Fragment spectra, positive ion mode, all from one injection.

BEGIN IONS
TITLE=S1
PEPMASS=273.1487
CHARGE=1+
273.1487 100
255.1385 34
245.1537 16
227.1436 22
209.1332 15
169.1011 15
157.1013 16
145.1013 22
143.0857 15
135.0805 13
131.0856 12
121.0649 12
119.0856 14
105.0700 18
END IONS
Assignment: Ion formula C17H21O3+; adduct and structure open. RT 6.5 min.
Fragment ions: 273.1487 = precursor | 255.1385 = C17H19O2+ | 245.1537 = C16H21O2+ | 227.1436 = C16H19O+ | 209.1332 = C16H17+ | 169.1011 = C13H13+ | 157.1013 = C12H13+ | 143.0857 = C11H11+ | 135.0805 = C9H11O+ | 131.0856 = C10H11+ | 121.0649 = C8H9O+ | 119.0856 = C9H11+ | 105.0700 = C8H9+

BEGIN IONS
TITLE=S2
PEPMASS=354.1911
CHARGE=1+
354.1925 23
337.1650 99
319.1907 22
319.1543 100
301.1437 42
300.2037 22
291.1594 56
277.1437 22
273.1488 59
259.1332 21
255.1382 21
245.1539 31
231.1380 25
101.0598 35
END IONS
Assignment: Likely formula C18H24O6 ([M+NH4]+, ion C18H28NO6+). RT 6.5 min.
Fragment ions: 354.1925 = precursor | 337.1650 = C18H25O6+ | 319.1543 = C18H23O5+ | 301.1437 = C18H21O4+ | 291.1594 = C17H23O4+ | 277.1437 = C16H21O4+ | 273.1488 = C17H21O3+ | 259.1332 = C16H19O3+ | 255.1382 = C17H19O2+ | 245.1539 = C16H21O2+ | 231.1380 = C15H19O2+ | 101.0598 = C5H9O2+

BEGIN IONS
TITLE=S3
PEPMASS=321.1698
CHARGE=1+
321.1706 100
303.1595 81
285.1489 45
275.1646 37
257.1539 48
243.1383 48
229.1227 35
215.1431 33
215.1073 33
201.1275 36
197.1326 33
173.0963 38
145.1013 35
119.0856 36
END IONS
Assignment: Ion formula C18H25O5+; adduct and structure open. RT 6.5 min.
Fragment ions: 321.1706 = precursor | 303.1595 = C18H23O4+ | 285.1489 = C18H21O3+ | 275.1646 = C17H23O3+ | 257.1539 = C17H21O2+ | 243.1383 = C16H19O2+ | 229.1227 = C15H17O2+ | 215.1431 = C15H19O+ | 215.1073 = C14H15O2+ | 201.1275 = C14H17O+ | 197.1326 = C15H17+ | 173.0963 = C12H13O+ | 119.0856 = C9H11+

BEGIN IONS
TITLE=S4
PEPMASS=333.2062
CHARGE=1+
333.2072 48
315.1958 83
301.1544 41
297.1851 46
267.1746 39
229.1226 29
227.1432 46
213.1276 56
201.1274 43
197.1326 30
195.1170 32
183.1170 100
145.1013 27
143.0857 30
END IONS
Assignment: Ion formula C20H29O4+; adduct and structure open. RT 6.6 min.
Fragment ions: 333.2072 = precursor | 315.1958 = C20H27O3+ | 297.1851 = C20H25O2+ | 267.1746 = C19H23O+ | 229.1226 = C15H17O2+ | 227.1432 = C16H19O+ | 213.1276 = C15H17O+ | 201.1274 = C14H17O+ | 197.1326 = C15H17+ | 183.1170 = C14H15+ | 143.0857 = C11H11+

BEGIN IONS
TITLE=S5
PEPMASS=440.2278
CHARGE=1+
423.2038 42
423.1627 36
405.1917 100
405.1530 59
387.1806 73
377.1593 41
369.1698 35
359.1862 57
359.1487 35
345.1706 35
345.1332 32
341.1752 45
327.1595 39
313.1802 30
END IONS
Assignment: Likely formula C22H30O8 ([M+NH4]+, ion C22H34NO8+). RT 6.6 min.
Fragment ions: 405.1917 = C22H29O7+ | 387.1806 = C22H27O6+ | 377.1593 = C20H25O7+ | 369.1698 = C22H25O5+ | 359.1862 = C21H27O5+ | 359.1487 = C20H23O6+ | 345.1706 = C20H25O5+ | 345.1332 = C19H21O6+ | 341.1752 = C21H25O4+ | 327.1595 = C20H23O4+ | 313.1802 = C20H25O3+

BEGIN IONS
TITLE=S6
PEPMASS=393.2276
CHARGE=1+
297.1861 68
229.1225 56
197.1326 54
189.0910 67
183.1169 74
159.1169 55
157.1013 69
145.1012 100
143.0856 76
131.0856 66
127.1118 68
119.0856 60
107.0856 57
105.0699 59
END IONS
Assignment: Ion formula C22H33O6+; adduct and structure open. RT 6.6 min.
Fragment ions: 297.1861 = C20H25O2+ | 229.1225 = C15H17O2+ | 197.1326 = C15H17+ | 189.0910 = C12H13O2+ | 183.1169 = C14H15+ | 159.1169 = C12H15+ | 157.1013 = C12H13+ | 143.0856 = C11H11+ | 131.0856 = C10H11+ | 127.1118 = C8H15O+ | 119.0856 = C9H11+ | 107.0856 = C8H11+ | 105.0699 = C8H9+

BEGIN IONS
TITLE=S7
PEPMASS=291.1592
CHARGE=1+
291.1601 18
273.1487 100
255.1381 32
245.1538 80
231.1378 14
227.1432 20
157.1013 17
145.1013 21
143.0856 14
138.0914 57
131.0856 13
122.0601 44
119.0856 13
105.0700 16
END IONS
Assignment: Ion formula C17H23O4+; adduct and structure open. RT 6.6 min.
Fragment ions: 291.1601 = precursor | 273.1487 = C17H21O3+ | 255.1381 = C17H19O2+ | 245.1538 = C16H21O2+ | 231.1378 = C15H19O2+ | 227.1432 = C16H19O+ | 157.1013 = C12H13+ | 143.0856 = C11H11+ | 131.0856 = C10H11+ | 119.0856 = C9H11+ | 105.0700 = C8H9+

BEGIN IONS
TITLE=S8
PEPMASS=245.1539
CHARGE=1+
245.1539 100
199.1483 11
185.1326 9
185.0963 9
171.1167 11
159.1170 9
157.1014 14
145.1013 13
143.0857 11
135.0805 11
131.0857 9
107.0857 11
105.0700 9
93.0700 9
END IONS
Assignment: Ion formula C16H21O2+; adduct and structure open. Co-elutes with S2, which gives this ion as a fragment: possibly formed in the source. RT 6.6 min.
Fragment ions: 245.1539 = precursor | 199.1483 = C15H19+ | 185.1326 = C14H17+ | 185.0963 = C13H13O+ | 171.1167 = C13H15+ | 159.1170 = C12H15+ | 157.1014 = C12H13+ | 143.0857 = C11H11+ | 135.0805 = C9H11O+ | 131.0857 = C10H11+ | 107.0857 = C8H11+ | 105.0700 = C8H9+ | 93.0700 = C7H9+

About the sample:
Source given for the study: environmental samples
MS platform: Q Exactive
Study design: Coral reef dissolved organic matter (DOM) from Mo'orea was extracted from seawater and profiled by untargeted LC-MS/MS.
Setting: coral reef, Mo'orea
Material: seawater DOM (PPL extract)
Method: Q Exactive LC-MS/MS, PPL extract
Dataset: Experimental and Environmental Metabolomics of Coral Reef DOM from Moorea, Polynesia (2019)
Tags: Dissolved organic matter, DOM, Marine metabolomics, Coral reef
